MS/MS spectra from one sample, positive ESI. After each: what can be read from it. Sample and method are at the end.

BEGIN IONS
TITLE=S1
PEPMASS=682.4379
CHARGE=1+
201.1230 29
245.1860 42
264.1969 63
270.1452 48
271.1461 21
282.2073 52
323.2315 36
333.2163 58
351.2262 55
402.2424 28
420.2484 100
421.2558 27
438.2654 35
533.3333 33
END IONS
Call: Likely formula C34H59N5O9 ([M+H]+, ion C34H60N5O9+). Class: Peptidomimetics. Confidence 0.96. Observed at 417 s.
Ranked candidates for C34H59N5O9 [M+H]+: 0.10 CCCCCCC=CCCCC(=O)NC1C(=O)NC(CO)C(=O)NC(CO)C(=O)NC(C(C)CC)C(=O)NC(C(C)CC)C(=O)OC1C (in silico); 0.90 not listed
Peak formulas, by exact mass: 201.1230: C9H17N2O3+; 245.1860: C12H25N2O3+; 270.1452: C12H20N3O4+; 282.2073: C16H28NO3+; 333.2163: C19H29N2O3+; 402.2424: C15H36N3O9+; 420.2484: C22H34N3O5+; 421.2558: C19H37N2O8+; 533.3333: C28H45N4O6+

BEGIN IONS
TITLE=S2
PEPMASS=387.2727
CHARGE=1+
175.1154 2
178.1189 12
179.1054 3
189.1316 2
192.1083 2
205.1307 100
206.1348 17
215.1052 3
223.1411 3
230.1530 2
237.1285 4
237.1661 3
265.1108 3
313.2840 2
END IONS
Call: The ion is C20H36N4NaO2+. Confidence 0.98. Observed at 220 s.
Peak formulas, by exact mass: 205.1307: C10H18N2NaO+

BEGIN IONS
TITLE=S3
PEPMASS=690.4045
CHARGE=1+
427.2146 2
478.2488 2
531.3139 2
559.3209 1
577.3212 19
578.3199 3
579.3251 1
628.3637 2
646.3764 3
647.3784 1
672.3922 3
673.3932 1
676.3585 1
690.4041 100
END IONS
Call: Likely formula C33H57N5O9 ([M+Na]+, ion C33H57N5NaO9+). Class: Peptidomimetics. Confidence 0.98. Observed at 402 s.
Ranked candidates for C33H57N5O9 [M+Na]+: 0.29 Stephensiolide F, CCCCCCC=CCCCC(=O)NC1C(=O)NC(CO)C(=O)NC(CO)C(=O)NC(C(C)C)C(=O)NC(C(C)CC)C(=O)OC1C; 0.71 not listed
Peak formulas, by exact mass: 427.2146: C17H32N4NaO7+; 531.3139: C26H44N4NaO6+; 646.3764: C31H53N5NaO8+; 672.3922: C33H55N5NaO8+; 690.4041: C33H57N5NaO9+ (precursor)

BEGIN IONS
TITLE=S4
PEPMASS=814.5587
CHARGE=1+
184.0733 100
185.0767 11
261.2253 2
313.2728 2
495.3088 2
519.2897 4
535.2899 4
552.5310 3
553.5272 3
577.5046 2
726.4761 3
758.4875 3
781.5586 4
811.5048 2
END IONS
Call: The ion is C44H81NO10P+. Class: Glycerophospholipids. Confidence 0.95. Observed at 523 s.
Peak formulas, by exact mass: 184.0733: C5H15NO4P+

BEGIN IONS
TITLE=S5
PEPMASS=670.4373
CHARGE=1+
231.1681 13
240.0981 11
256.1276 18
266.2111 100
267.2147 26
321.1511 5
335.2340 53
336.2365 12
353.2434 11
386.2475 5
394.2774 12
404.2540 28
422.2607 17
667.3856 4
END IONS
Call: Likely formula C33H59N5O9 ([M+H]+, ion C33H60N5O9+). Confidence 0.93. Observed at 380 s.
Ranked candidates for C33H59N5O9 [M+H]+: 0.26 Stephensiolide I, CCCCCCCCCCCC(=O)NC1C(=O)NC(CO)C(=O)NC(CO)C(=O)NC(C(C)C)C(=O)NC(C(C)CC)C(=O)OC1C; 0.74 not listed
Peak formulas, by exact mass: 240.0981: C10H14N3O4+; 266.2111: C16H28NO2+; 335.2340: C19H31N2O3+; 353.2434: C19H33N2O4+; 386.2475: C15H36N3O8+; 404.2540: C22H34N3O4+; 422.2607: C17H36N5O7+

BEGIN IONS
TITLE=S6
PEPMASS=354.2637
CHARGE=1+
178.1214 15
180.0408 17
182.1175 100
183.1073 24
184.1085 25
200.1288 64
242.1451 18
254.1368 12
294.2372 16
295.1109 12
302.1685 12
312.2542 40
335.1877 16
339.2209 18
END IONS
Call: The ion is C20H36NO4+. Confidence 0.96. Observed at 398 s.
Peak formulas, by exact mass: 182.1175: C10H16NO2+; 200.1288: C10H18NO3+; 312.2542: C18H34NO3+

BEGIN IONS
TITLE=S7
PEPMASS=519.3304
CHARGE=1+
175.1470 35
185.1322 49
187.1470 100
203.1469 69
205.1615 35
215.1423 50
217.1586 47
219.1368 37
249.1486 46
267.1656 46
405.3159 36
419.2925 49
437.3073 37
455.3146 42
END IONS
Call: The ion is C30H47O7+. Confidence 0.95. Observed at 294 s.
Peak formulas, by exact mass: 175.1470: C13H19+; 185.1322: C14H17+; 187.1470: C14H19+; 215.1423: C15H19O+; 217.1586: C15H21O+; 219.1368: C14H19O2+; 249.1486: C15H21O3+; 405.3159: C29H41O+; 419.2925: C29H39O2+; 455.3146: C29H43O4+

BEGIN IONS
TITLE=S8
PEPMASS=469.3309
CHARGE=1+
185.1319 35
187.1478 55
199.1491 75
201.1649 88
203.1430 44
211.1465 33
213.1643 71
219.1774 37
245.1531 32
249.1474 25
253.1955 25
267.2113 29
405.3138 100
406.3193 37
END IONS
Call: The ion is C30H45O4+. Confidence 1.00. Observed at 291 s.
Peak formulas, by exact mass: 185.1319: C14H17+; 187.1478: C14H19+; 203.1430: C14H19O+; 213.1643: C16H21+; 245.1531: C16H21O2+; 249.1474: C15H21O3+; 253.1955: C19H25+; 267.2113: C20H27+; 405.3138: C29H41O+

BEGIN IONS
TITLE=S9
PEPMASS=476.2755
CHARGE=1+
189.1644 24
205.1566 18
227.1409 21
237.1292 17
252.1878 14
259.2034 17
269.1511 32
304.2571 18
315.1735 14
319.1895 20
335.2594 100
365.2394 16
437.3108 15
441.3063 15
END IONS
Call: Fragments are those of a lysophosphatidylethanolamine. Mass fits LPE 18:3, C23H42NO7P, as [M+H]+. The chain is known only by its carbons and double bonds. Observed at 354 s.
Peak formulas, by exact mass: 189.1644: C14H21+; 227.1409: C9H24O4P+; 269.1511: C11H26O5P+; 335.2594: C21H35O3+

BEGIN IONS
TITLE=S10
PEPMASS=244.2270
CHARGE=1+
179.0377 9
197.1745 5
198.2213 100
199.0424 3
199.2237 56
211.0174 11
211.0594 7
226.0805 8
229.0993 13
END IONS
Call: The ion is C14H30NO2+. Confidence 0.98. Observed at 318 s.
Ranked candidates for C14H29NO2 [M+H]+: 0.10 3-methyl-2-(7-methyloctylamino)butanoic acid, CC(C)CCCCCCNC(C(=O)O)C(C)C; 0.09 2-(propylamino)undecanoic acid, CCCCCCCCCC(NCCC)C(=O)O; 0.04 3-methyl-2-(nonylamino)butanoic acid, CCCCCCCCCNC(C(=O)O)C(C)C; 0.77 not listed
Peak formulas, by exact mass: 198.2213: C13H28N+

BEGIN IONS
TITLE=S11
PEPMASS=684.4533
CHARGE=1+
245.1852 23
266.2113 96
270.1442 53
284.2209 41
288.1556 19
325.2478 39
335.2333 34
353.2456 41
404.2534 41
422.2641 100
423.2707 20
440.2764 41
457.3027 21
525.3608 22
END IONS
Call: Likely formula C34H61N5O9 ([M+H]+, ion C34H62N5O9+). Class: Peptidomimetics. Confidence 0.96. Observed at 436 s.
Peak formulas, by exact mass: 245.1852: C12H25N2O3+; 266.2113: C16H28NO2+; 270.1442: C12H20N3O4+; 284.2209: C16H30NO3+; 288.1556: C12H22N3O5+; 325.2478: C18H33N2O3+; 335.2333: C19H31N2O3+; 404.2534: C22H34N3O4+; 422.2641: C22H36N3O5+; 423.2707: C19H39N2O8+; 457.3027: C22H41N4O6+

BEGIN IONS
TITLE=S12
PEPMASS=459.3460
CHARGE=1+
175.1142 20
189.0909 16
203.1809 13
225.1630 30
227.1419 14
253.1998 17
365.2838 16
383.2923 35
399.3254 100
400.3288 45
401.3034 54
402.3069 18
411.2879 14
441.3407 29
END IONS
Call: The ion is C29H47O4+. Confidence 0.95. Observed at 362 s.
Ranked candidates for C29H46O4 [M+H]+: 0.09 Cabraleahydroxylactone acetate, CC(=O)OC1CCC2(C)C(CCC3(C)C2CCC2C(C4(C)CCC(=O)O4)CCC23C)C1(C)C; 0.05 Tigogenin acetate, CC(=O)OC1CCC2(C)C(CCC3C2CCC2(C)C3CC3OC4(CCC(C)CO4)C(C)C32)C1; 0.86 not listed
Peak formulas, by exact mass: 189.0909: C12H13O2+; 225.1630: C17H21+; 227.1419: C16H19O+; 365.2838: C26H37O+; 383.2923: C26H39O2+; 399.3254: C27H43O2+; 401.3034: C26H41O3+; 411.2879: C27H39O3+

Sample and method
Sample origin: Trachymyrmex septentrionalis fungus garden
Acquired on: maXis
Run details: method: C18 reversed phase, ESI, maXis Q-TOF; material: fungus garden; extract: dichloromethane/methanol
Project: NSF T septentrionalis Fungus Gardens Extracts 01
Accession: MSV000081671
